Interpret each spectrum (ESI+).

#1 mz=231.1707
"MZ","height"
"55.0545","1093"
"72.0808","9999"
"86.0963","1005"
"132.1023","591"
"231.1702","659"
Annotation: Likely formula C11H22N2O3 ([M+H]+, ion C11H23N2O3+). Likely class: Carboxylic acids and derivatives. Estimated probability 1.00. Elutes at 181 s.
Possible structures for C11H22N2O3 [M+H]+ (probability): Valylleucine, CC(C)CC(NC(=O)C(N)C(C)C)C(=O)O 8%; ValylIsoleucine, CCC(C)C(NC(=O)C(N)C(C)C)C(=O)O 5%; something else 87%
Annotated peaks: 55.0545 C4H7+ (loss of C7H16N2O3); 72.0808 C4H10N+ (loss of C7H13NO3); 86.0963 C5H12N+ (loss of C6H11NO3); 132.1023 C6H14NO2+ (loss of C5H9NO); 231.1702 C11H23N2O3+ (precursor)

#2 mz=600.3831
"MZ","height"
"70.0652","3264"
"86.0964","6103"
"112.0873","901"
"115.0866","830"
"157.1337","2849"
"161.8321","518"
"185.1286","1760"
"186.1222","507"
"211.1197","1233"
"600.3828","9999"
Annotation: Ion formula C26H50N9O7+; adduct and structure open. Likely class: Polypeptides. Estimated probability 0.98. Elutes at 198 s.
Annotated peaks: 70.0652 C4H8N+; 86.0964 C5H12N+; 112.0873 C5H10N3+; 115.0866 C5H11N2O+; 157.1337 C8H17N2O+; 185.1286 C9H17N2O2+; 186.1222 C8H16N3O2+; 600.3828 C26H50N9O7+ (precursor)

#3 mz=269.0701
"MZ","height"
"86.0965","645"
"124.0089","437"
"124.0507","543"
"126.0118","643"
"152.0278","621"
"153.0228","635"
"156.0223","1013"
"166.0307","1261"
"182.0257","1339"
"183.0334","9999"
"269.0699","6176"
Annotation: Level 4: C10H12N4O3S | [M+H]+. Elutes at 204 s.
Annotated peaks: 124.0507 C5H6N3O+ (loss of C5H7NO2S); 126.0118 C4H4N3S+ (loss of C6H9NO3); 152.0278 C6H6N3S+ (loss of C4H7NO3); 153.0228 C5H5N4S+ (loss of C5H8O3); 156.0223 C5H6N3OS+ (loss of C5H7NO2); 166.0307 C8H8NOS+ (loss of C2H5N3O2); 182.0257 C8H8NO2S+ (loss of C2H5N3O); 183.0334 C6H7N4OS+ (loss of C4H6O2); 269.0699 C10H13N4O3S+ (precursor)

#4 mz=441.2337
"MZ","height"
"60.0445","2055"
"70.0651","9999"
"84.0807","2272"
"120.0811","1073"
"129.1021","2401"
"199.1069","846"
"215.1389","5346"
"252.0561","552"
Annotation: Likely formula C20H32N4O7 ([M+H]+, ion C20H33N4O7+). Likely class: Polypeptides. Estimated probability 0.96. Elutes at 193 s.
Possible structures for C20H32N4O7 [M+H]+ (probability): CC(C)C(NC(=O)C1CCCN1C(=O)C(CCC(=O)O)NC(=O)C1CCCN1)C(=O)O (in silico) 17%; CC(C)C(NC(=O)C1CCCN1C(=O)C1CCCN1C(=O)C(N)CCC(=O)O)C(=O)O (in silico) 5%; something else 78%
Annotated peaks: 60.0445 C2H6NO+; 70.0651 C4H8N+; 84.0807 C5H10N+; 120.0811 C8H10N+; 129.1021 C6H13N2O+; 199.1069 C9H15N2O3+; 215.1389 C10H19N2O3+

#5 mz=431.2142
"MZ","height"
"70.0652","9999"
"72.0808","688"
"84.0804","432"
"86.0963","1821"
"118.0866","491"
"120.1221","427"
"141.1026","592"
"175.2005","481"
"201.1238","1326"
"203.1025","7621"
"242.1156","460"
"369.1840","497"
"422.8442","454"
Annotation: Likely formula C18H30N4O8 ([M+H]+, ion C18H31N4O8+). Likely class: Polypeptides. Estimated probability 0.98. Elutes at 195 s.
Possible structures for C18H30N4O8 [M+H]+ (probability): CCC(C)C(NC(=O)C(N)CC(=O)O)C(=O)N1CCCC1C(=O)NC(CO)C(=O)O (in silico) 11%; CC(C)CC(NC(=O)C(N)CC(=O)O)C(=O)N1CCCC1C(=O)NC(CO)C(=O)O (in silico) 6%; something else 83%
Annotated peaks: 70.0652 C4H8N+; 72.0808 C4H10N+; 84.0804 C5H10N+; 86.0963 C5H12N+; 118.0866 C5H12NO2+; 141.1026 C7H13N2O+; 201.1238 C9H17N2O3+; 203.1025 C8H15N2O4+; 242.1156 C15H16NO2+ (loss of C3H15N3O6)

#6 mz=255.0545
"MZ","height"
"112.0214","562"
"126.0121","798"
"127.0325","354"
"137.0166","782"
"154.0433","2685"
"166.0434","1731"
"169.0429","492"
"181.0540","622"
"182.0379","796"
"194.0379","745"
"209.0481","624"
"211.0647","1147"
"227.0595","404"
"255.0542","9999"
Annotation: Ion formula C9H11N4O3S+; adduct and structure open. Estimated probability 0.98. Elutes at 177 s.
Annotated peaks: 112.0214 C5H6NS+ (loss of C4H5N3O3); 126.0121 C4H4N3S+ (loss of C5H7NO3); 127.0325 C5H7N2S+ (loss of C4H4N2O3); 137.0166 C6H5N2S+ (loss of C3H6N2O3); 154.0433 C6H8N3S+ (loss of C3H3NO3); 166.0434 C7H8N3S+ (loss of C2H3NO3); 169.0429 C7H9N2OS+ (loss of C2H2N2O2); 181.0540 C7H9N4S+ (loss of C2H2O3); 182.0379 C7H8N3OS+ (loss of C2H3NO2); 194.0379 C8H8N3OS+ (loss of CH3NO2); 209.0481 C8H9N4OS+ (loss of CH2O2); 211.0647 C8H11N4OS+ (loss of CO2); 227.0595 C8H11N4O2S+ (loss of CO); 255.0542 C9H11N4O3S+ (precursor)

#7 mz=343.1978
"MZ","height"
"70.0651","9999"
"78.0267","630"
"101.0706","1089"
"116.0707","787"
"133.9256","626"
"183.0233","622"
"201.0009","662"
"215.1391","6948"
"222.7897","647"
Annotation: Likely formula C15H26N4O5 ([M+H]+, ion C15H27N4O5+). Estimated probability 0.96. Elutes at 183 s.
Annotated peaks: 70.0651 C4H8N+; 101.0706 C4H9N2O+; 116.0707 C5H10NO2+; 215.1391 C10H19N2O3+ (loss of C5H8N2O2)

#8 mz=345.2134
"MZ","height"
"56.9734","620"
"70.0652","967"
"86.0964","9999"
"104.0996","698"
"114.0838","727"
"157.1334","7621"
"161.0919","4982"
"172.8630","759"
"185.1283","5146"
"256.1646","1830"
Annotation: Likely formula C15H28N4O5 ([M+H]+, ion C15H29N4O5+). Likely class: Polypeptides. Estimated probability 0.99. Elutes at 190 s.
Possible structures for C15H28N4O5 [M+H]+ (probability): CC(C)CC(N)C(=O)NC(C)C(=O)NC(C)C(=O)NC(C)C(=O)O 9%; CCC(C)C(NC(=O)C(C)N)C(=O)NC(C)C(=O)NC(C)C(=O)O (in silico) 6%; CC(C)CC(NC(=O)C(C)N)C(=O)NC(C)C(=O)NC(C)C(=O)O (in silico) 6%; something else 79%
Annotated peaks: 70.0652 C4H8N+; 86.0964 C5H12N+; 157.1334 C8H17N2O+ (loss of C7H12N2O4); 161.0919 C6H13N2O3+ (loss of C9H16N2O2); 185.1283 C9H17N2O2+ (loss of C6H12N2O3); 256.1646 C12H22N3O3+ (loss of C3H7NO2)

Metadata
Species: Homo sapiens
MS platform: Q Exactive
This injection: clinical group: cystic fibrosis; treatment: after Trikafta
Dataset: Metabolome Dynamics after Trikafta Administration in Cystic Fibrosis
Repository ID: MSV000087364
